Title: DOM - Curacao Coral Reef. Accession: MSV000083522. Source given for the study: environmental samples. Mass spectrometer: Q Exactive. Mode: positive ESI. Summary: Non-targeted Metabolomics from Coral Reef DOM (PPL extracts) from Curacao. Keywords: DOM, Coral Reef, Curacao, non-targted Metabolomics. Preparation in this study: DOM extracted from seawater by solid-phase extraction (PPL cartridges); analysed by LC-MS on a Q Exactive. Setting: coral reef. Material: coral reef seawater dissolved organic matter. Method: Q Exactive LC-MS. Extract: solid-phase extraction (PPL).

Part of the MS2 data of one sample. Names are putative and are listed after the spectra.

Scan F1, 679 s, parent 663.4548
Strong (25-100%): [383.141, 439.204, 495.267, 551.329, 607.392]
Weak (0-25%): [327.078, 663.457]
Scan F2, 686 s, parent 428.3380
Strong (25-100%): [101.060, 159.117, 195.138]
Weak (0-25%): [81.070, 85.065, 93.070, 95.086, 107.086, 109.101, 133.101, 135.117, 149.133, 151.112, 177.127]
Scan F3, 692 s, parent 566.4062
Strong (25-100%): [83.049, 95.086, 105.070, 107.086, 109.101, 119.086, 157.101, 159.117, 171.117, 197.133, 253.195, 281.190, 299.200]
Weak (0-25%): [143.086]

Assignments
F1 (663.4548): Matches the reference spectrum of Tris(2,4-di-tert-butylphenyl)phosphate. Formula C42H63O4P, ion [M+H]+, structure CC(C)(C)c1ccc(OP(=O)(Oc2ccc(C(C)(C)C)cc2C(C)(C)C)Oc2ccc(C(C)(C)C)cc2C(C)(C)C)c(C(C)(C)C)c1.
Peak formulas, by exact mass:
- 663.457 = C42H64O4P+ (precursor)
- 607.392 = C38H56O4P+ loss of C4H8
- 551.329 = C34H48O4P+ loss of C8H16
- 495.267 = C30H40O4P+ loss of C12H24
- 439.204 = C26H32O4P+
- 383.141 = C22H24O4P+
F2 (428.3380): Tentative composition C24H46NO5+. Another ion of the same compound would help confirm this.
Peak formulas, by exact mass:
- 195.138 = C12H19O2+
- 177.127 = C12H17O+
- 159.117 = C12H15+
- 151.112 = C10H15O+
- 149.133 = C11H17+
- 135.117 = C10H15+
- 133.101 = C10H13+
- 109.101 = C8H13+
- 107.086 = C8H11+
- 101.060 = C5H9O2+
- 95.086 = C7H11+
- 93.070 = C7H9+
- 85.065 = C5H9O+
- 81.070 = C6H9+
F3 (566.4062): Ion C32H56NO7+, likely [M+NH4]+ of C32H52O7; structure open.
Peak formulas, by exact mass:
- 299.200 = C20H27O2+
- 281.190 = C20H25O+
- 253.195 = C19H25+
- 197.133 = C15H17+
- 171.117 = C13H15+
- 159.117 = C12H15+
- 157.101 = C12H13+
- 143.086 = C11H11+
- 119.086 = C9H11+
- 109.101 = C8H13+
- 107.086 = C8H11+
- 105.070 = C8H9+
- 95.086 = C7H11+
- 83.049 = C5H7O+
